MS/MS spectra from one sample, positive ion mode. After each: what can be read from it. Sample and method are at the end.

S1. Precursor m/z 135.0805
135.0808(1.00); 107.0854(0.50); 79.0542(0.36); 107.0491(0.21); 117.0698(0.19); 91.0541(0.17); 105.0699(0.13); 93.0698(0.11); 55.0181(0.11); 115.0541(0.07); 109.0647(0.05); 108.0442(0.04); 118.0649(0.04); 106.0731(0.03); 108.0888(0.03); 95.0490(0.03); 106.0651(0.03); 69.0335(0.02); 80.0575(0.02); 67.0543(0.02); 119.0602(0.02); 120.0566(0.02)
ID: The ion is C9H11O+. tR 204 s.

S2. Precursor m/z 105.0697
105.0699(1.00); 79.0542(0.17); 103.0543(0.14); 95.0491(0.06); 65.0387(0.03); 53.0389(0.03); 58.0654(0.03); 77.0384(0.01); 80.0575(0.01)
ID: Fragment formulas: 79.0542 C6H7+, 77.0384 C6H5+, 65.0387 C5H5+, 53.0389 C4H5+. The ion is C8H9+. tR 201 s.

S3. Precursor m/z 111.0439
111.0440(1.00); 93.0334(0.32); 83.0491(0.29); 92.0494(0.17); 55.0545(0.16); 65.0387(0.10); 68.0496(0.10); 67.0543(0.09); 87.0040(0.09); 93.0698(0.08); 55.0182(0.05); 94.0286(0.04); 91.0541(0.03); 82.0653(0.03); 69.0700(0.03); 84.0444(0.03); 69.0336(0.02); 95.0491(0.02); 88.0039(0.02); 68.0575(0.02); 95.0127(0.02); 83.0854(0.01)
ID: Ion C6H7O2+, likely [M+H]+ of C6H6O2; structure open. tR 219 s.
Candidates for C6H6O2 [M+H]+, with the chance of each: cyclohex-3-ene-1,2-dione, O=C1C=CCCC1=O 0.04; 2-methylidenecyclopentane-1,3-dione, C=C1C(=O)CCC1=O 0.03; 2-ethenyl-2H-furan-5-one, C=CC1C=CC(=O)O1 0.03; none of these 0.90

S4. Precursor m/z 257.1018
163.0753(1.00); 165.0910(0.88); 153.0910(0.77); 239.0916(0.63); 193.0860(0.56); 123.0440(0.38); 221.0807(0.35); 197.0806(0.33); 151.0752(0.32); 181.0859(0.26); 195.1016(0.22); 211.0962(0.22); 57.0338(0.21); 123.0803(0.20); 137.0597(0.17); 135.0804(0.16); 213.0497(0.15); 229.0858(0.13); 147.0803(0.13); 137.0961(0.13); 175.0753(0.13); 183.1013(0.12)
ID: Ion C12H17O6+, likely [M+H]+ of C12H16O6; structure open. tR 196 s.

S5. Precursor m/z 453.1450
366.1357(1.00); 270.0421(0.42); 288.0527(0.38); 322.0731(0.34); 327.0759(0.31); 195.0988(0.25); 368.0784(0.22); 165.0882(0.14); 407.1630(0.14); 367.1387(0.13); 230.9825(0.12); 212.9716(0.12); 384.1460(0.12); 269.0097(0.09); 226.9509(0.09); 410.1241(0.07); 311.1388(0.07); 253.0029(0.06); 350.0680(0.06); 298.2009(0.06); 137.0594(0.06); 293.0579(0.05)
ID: Unassigned. tR 209 s.

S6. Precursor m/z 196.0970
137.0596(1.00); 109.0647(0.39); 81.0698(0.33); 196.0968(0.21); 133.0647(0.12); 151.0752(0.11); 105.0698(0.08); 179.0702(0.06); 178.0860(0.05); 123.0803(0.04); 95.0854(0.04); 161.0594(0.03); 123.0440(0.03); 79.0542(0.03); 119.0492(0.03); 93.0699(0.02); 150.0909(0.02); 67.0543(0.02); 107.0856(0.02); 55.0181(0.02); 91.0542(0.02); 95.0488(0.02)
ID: Fragment formulas: 137.0596 C8H9O2+, 109.0647 C7H9O+, 81.0698 C6H9+. The ion is C10H14NO3+. tR 219 s.

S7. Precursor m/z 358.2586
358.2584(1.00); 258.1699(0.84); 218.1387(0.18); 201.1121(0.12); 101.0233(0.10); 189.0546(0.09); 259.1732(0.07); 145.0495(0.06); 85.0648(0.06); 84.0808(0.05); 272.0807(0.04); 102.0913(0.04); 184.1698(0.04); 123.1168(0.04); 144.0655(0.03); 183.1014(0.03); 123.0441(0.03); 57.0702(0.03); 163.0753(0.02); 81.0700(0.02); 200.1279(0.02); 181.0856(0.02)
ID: Ion C19H36NO5+, likely [M+H]+ of C19H35NO5; structure open. tR 224 s.
Candidates for C19H35NO5 [M+H]+, with the chance of each: CCCCOC(=O)CCC(=O)OCCN1C(C)(C)CC(O)CC1(C)C (in silico) 0.20; CC(C)COC(=O)CCC(=O)OCCN1C(C)(C)CC(O)CC1(C)C (in silico) 0.03; none of these 0.77

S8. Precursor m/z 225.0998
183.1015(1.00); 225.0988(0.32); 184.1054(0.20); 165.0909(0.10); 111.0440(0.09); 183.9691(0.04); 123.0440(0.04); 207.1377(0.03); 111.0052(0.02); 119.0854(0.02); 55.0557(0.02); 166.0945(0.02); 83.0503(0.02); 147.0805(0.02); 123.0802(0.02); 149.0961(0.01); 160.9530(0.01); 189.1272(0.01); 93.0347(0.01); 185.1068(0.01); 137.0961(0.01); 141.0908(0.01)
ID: No annotation. tR 208 s.

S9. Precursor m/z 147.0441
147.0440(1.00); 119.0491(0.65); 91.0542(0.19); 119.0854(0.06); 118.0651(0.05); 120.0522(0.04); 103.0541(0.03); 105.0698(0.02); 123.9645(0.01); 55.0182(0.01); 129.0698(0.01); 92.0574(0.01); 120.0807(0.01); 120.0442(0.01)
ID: The ion is C9H7O2+. tR 230 s.

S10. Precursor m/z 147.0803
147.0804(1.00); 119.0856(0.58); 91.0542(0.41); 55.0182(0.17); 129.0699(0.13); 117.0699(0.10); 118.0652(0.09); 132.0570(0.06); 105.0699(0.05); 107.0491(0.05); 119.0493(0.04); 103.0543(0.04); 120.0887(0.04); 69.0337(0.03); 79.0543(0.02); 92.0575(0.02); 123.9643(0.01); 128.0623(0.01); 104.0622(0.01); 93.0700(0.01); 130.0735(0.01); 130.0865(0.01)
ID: The ion is C10H11O+. tR 198 s.

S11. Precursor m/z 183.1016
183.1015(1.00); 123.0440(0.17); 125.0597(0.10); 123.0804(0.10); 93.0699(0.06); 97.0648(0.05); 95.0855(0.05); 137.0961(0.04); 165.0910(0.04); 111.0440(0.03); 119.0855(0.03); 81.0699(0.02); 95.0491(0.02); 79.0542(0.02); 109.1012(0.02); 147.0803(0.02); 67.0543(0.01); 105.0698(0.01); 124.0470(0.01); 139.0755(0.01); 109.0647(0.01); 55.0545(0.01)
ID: The ion is C10H15O3+. tR 194 s.

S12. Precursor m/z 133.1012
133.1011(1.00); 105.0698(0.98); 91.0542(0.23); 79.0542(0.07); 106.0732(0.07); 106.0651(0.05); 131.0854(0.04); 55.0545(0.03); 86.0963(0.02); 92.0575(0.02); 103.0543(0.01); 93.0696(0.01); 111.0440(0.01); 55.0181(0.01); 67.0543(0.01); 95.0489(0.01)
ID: The ion is C10H13+. tR 227 s.

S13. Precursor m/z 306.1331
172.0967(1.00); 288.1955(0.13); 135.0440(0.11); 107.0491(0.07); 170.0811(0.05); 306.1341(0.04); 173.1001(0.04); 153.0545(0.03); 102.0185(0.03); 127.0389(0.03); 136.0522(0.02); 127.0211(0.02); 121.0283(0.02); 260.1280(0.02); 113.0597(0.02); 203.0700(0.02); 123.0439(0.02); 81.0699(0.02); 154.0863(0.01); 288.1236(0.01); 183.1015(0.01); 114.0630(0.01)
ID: Fragments: 172.0967 C8H14NO3+, 170.0811 C8H12NO3+, 135.0440 C8H7O2+, 107.0491 C7H7O+. Ion C16H20NO5+, likely [M+H]+ of C16H19NO5; structure open. tR 225 s.

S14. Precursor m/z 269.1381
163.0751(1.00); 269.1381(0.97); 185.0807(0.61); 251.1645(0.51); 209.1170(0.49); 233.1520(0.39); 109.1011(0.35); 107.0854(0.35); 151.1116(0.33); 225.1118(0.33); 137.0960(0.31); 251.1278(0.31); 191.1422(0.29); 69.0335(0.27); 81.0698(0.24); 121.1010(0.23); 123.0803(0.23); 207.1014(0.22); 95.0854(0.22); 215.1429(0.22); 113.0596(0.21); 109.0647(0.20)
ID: The ion is C14H21O5+. tR 227 s.

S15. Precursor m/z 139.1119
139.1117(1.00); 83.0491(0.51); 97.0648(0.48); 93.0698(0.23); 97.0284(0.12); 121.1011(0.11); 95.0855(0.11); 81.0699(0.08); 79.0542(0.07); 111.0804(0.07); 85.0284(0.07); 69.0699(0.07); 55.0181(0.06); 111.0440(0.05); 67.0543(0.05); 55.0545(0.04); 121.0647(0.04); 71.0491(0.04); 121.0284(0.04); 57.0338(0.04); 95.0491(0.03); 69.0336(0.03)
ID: Fragment formulas: 121.1011 C9H13+, 97.0648 C6H9O+, 93.0698 C7H9+, 83.0491 C5H7O+. The ion is C9H15O+. tR 219 s.

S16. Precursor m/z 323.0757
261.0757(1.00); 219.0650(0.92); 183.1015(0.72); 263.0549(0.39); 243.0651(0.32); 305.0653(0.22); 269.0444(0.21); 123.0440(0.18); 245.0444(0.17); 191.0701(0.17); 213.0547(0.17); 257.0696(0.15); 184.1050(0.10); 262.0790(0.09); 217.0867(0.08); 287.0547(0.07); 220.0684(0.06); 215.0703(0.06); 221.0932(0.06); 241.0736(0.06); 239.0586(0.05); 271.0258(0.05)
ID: Ion C15H15O8+, likely [M+H]+ of C15H14O8; structure open. tR 213 s.
Candidates for C15H14O8 [M+H]+, with the chance of each: COc1cc(O)c(C(=O)O)c(C2=CC(=O)OC2(C)CC(=O)O)c1 0.09; Altenuic acid IV, COc1cc(O)c(C(=O)O)c(C(=CC(=O)O)C(C)=CC(=O)O)c1 0.04; none of these 0.87

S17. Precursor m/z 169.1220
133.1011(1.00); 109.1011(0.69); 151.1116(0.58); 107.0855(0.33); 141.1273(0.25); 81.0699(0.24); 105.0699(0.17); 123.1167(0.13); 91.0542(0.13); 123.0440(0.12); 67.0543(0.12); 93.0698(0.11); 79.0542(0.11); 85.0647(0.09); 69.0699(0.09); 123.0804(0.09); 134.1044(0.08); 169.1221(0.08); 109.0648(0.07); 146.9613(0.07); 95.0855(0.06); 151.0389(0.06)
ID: Fragments: 133.1011 C10H13+, 109.1011 C8H13+. The ion is C10H17O2+. Likely class: Lactones. tR 224 s.

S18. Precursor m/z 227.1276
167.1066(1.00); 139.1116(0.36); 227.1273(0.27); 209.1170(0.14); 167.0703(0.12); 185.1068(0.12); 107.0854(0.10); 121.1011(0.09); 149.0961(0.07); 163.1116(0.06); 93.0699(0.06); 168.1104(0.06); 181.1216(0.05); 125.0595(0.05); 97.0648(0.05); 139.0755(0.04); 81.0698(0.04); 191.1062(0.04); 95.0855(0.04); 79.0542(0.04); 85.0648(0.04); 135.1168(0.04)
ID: Peaks explained: 167.1066 C10H15O2+, 139.1116 C9H15O+. The ion is C12H19O4+. tR 230 s.

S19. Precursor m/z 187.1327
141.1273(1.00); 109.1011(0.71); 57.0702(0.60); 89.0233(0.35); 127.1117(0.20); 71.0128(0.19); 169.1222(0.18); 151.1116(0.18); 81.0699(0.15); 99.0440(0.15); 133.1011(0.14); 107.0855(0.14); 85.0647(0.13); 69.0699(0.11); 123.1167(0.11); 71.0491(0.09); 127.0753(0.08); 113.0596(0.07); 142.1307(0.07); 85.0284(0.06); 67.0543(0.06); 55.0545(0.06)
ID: The ion is C10H19O3+. tR 227 s.

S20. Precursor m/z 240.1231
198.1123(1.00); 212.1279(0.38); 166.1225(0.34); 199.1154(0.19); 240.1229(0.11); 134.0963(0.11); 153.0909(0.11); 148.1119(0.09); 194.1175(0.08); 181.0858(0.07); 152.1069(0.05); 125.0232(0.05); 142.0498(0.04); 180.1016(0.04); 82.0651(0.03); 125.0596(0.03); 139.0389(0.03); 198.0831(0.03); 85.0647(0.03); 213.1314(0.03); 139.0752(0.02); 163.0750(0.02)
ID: Main product ions: 212.1279 C11H18NO3+, 198.1123 C10H16NO3+, 166.1225 C10H16NO+, 134.0963 C9H12N+. The ion is C12H18NO4+. tR 212 s.

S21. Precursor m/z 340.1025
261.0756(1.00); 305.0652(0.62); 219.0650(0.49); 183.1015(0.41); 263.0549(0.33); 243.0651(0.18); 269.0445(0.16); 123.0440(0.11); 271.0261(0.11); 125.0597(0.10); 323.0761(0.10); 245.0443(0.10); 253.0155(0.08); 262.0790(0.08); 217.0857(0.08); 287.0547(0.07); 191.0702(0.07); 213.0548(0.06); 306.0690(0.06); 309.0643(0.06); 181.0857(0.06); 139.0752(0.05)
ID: Main product ions: 305.0652 C15H13O7+, 261.0756 C14H13O5+, 219.0650 C12H11O4+, 183.1015 C10H15O3+. Ion C15H18NO8+, likely [M+NH4]+ of C15H14O8; structure open. tR 213 s.
Candidates for C15H14O8 [M+NH4]+, with the chance of each: COc1cc(O)c(C(=O)O)c(C2=CC(=O)OC2(C)CC(=O)O)c1 0.30; COc1cc(O)c2c(c1)C1(CC(=O)O)OC(=O)CC1(C)OC2=O 0.16; COc1cc(O)c2c(c1)C(=CC(=O)O)C(C)(CC(=O)O)OC2=O 0.14; COc1cc(O)c2c(c1)C1(CC(=O)OC1(C)CC(=O)O)OC2=O 0.06; none of these 0.34

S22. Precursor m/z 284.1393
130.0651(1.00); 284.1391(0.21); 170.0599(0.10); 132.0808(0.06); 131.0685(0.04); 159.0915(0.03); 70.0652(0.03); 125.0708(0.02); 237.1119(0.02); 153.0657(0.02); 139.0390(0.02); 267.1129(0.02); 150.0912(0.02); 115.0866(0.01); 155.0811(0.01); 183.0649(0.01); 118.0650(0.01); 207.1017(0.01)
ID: cyclo(L-Trp-L-Pro), C16H17N3O2, [M+H]+, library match (level 2). SMILES O=C1NC(Cc2c[nH]c3ccccc23)C(=O)N2CCCC12. (Carboxylic acids and derivatives). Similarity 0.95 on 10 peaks. tR 195 s.

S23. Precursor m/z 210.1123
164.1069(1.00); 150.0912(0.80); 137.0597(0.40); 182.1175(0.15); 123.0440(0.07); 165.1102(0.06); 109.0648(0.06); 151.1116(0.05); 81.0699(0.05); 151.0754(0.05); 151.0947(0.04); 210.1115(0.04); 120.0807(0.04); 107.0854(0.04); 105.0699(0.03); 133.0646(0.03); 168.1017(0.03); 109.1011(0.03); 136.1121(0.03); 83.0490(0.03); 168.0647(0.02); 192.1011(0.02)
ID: The ion is C11H16NO3+. tR 229 s.

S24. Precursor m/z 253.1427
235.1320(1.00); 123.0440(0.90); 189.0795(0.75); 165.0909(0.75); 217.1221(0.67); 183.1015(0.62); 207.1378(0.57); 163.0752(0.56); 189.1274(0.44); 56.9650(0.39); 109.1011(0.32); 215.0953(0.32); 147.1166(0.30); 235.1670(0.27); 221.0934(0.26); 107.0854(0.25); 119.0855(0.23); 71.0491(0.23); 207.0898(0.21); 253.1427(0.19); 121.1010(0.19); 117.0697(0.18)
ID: Fragments: 235.1320 C14H19O3+, 217.1221 C14H17O2+, 207.1378 C13H19O2+, 183.1015 C10H15O3+, 165.0909 C10H13O2+, 123.0440 C7H7O2+. Ion C14H21O4+, likely [M+H]+ of C14H20O4; structure open. tR 209 s.

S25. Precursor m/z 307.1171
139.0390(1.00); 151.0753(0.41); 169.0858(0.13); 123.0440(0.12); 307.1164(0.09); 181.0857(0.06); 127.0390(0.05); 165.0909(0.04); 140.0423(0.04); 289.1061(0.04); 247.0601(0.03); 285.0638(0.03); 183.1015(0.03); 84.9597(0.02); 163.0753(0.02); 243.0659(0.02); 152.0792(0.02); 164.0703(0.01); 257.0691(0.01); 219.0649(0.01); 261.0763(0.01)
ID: The ion is C16H19O6+. tR 196 s.

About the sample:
Species: Alternaria
Acquired on: Q Exactive
Extract: ethyl acetate
Method: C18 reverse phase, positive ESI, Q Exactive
Material: fungal culture extract
Time: 3 weeks
Dataset: Chemical and Genetic Fungal Diversity
Keywords: LCMS, ALTERNARIA
